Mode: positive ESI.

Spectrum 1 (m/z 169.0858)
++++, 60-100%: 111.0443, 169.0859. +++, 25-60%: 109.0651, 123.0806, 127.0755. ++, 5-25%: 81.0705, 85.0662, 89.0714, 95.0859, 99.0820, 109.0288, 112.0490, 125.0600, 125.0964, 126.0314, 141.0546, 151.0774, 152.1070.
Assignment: Ion C9H13O3+, likely [M+H]+ of C9H12O3; structure open. RT 1.9 min.
Possible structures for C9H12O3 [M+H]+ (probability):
3-methyl-2-(3-oxobutyl)-2H-furan-5-one, CC(=O)CCC1OC(=O)C=C1C 0.21
3,5-dimethyl-5-(2-oxopropyl)furan-2-one, CC(=O)CC1(C)C=C(C)C(=O)O1 0.04
8-oxaspiro[4.5]decane-7,9-dione, O=C1CC2(CCCC2)CC(=O)O1 0.03
other 0.72
Annotated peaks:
m/z 81.0705 C6H9+ loss of C3H4O3
m/z 95.0859 C7H11+ loss of C2H2O3
m/z 109.0288 C6H5O2+ loss of C3H8O
m/z 109.0651 C7H9O+ loss of C2H4O2
m/z 111.0443 C6H7O2+ loss of C3H6O
m/z 123.0806 C8H11O+ loss of CH2O2
m/z 125.0600 C7H9O2+ loss of C2H4O
m/z 125.0964 C8H13O+ loss of CO2
m/z 127.0755 C7H11O2+ loss of C2H2O
m/z 141.0546 C7H9O3+ loss of C2H4
m/z 169.0859 C9H13O3+ precursor

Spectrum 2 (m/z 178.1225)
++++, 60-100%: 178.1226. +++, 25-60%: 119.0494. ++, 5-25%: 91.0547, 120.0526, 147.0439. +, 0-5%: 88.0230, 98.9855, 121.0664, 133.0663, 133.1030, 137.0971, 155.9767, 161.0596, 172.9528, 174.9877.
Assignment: Composition C11H16NO+; not identified further. RT 2.0 min.
Annotated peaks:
m/z 91.0547 C7H7+ loss of C4H9NO
m/z 119.0494 C8H7O+ loss of C3H9N
m/z 178.1226 C11H16NO+ precursor

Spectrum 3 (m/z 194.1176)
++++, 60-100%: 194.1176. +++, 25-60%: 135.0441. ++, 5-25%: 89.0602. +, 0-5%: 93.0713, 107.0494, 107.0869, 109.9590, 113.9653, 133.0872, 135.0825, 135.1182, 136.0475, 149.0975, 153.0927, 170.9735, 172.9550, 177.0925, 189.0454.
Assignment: Composition C11H16NO2+; not identified further. RT 2.1 min.
Annotated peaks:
m/z 107.0494 C7H7O+ loss of C4H9NO
m/z 135.0441 C8H7O2+ loss of C3H9N
m/z 194.1176 C11H16NO2+ precursor

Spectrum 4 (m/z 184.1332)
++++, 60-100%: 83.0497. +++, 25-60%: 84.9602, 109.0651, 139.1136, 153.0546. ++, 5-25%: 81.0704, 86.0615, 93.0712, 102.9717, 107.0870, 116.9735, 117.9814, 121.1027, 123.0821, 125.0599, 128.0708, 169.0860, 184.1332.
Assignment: Composition C10H18NO2+; not identified further. RT 2.1 min.
Annotated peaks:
m/z 81.0704 C6H9+
m/z 83.0497 C5H7O+
m/z 109.0651 C7H9O+ loss of C3H9NO
m/z 125.0599 C7H9O2+ loss of C3H9N
m/z 128.0708 C6H10NO2+ loss of C4H8
m/z 184.1332 C10H18NO2+ precursor

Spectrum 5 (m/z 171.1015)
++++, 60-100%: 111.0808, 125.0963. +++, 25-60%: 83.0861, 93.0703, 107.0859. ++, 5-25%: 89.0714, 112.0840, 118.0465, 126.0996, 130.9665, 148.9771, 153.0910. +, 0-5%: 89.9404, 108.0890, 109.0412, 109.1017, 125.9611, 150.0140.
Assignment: Ion C9H15O3+, likely [M+H]+ of C9H14O3; structure open. RT 2.1 min.
Annotated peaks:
m/z 83.0861 C6H11+ loss of C3H4O3
m/z 93.0703 C7H9+ loss of C2H6O3
m/z 107.0859 C8H11+ loss of CH2O2 + H2O
m/z 111.0808 C7H11O+ loss of C2H4O2
m/z 125.0963 C8H13O+ loss of CH2O2
m/z 153.0910 C9H13O2+ loss of H2O

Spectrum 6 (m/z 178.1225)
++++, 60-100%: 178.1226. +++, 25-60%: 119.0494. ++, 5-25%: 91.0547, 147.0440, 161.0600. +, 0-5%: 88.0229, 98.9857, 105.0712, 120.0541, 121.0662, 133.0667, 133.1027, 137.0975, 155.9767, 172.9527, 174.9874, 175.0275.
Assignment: Composition C11H16NO+; not identified further. RT 2.1 min.
Annotated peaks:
m/z 91.0547 C7H7+ loss of C4H9NO
m/z 119.0494 C8H7O+ loss of C3H9N
m/z 178.1226 C11H16NO+ precursor

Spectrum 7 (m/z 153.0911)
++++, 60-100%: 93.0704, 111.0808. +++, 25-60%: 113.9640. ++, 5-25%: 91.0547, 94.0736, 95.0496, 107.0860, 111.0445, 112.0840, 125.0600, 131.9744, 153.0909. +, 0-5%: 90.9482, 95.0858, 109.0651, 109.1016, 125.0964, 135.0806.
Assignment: Composition C9H13O2+; not identified further. RT 2.2 min.
Annotated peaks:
m/z 91.0547 C7H7+ loss of C2H6O2
m/z 93.0704 C7H9+ loss of C2H4O2
m/z 95.0496 C6H7O+ loss of C3H6O
m/z 107.0860 C8H11+ loss of CH2O2
m/z 109.1016 C8H13+ loss of CO2
m/z 111.0445 C6H7O2+ loss of C3H6
m/z 111.0808 C7H11O+ loss of C2H2O
m/z 125.0600 C7H9O2+ loss of C2H4
m/z 125.0964 C8H13O+ loss of CO
m/z 153.0909 C9H13O2+ precursor

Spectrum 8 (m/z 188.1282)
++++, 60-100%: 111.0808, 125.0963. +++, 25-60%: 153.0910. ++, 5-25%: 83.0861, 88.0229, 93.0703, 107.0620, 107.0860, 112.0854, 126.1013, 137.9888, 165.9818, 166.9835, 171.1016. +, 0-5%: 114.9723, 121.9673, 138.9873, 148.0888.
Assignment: Composition C9H18NO3+; not identified further. RT 2.2 min.
Annotated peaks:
m/z 83.0861 C6H11+
m/z 93.0703 C7H9+ loss of C2H9NO3
m/z 107.0860 C8H11+ loss of CH7NO3
m/z 111.0808 C7H11O+ loss of C2H7NO2
m/z 125.0963 C8H13O+ loss of CH5NO2
m/z 153.0910 C9H13O2+ loss of H2O + NH3
m/z 171.1016 C9H15O3+ loss of NH3

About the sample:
Organism listed for the study: Bike
Instrument: Q Exactive
Study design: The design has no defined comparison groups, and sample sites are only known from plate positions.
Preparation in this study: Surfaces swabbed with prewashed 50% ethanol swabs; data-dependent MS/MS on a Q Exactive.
Extract: 50% ethanol swab
Setting: bike and helmet surfaces
Material: swab of bike, helmet or lock surface
Dataset: Wide MS Course Human Habitat Group 1
Repository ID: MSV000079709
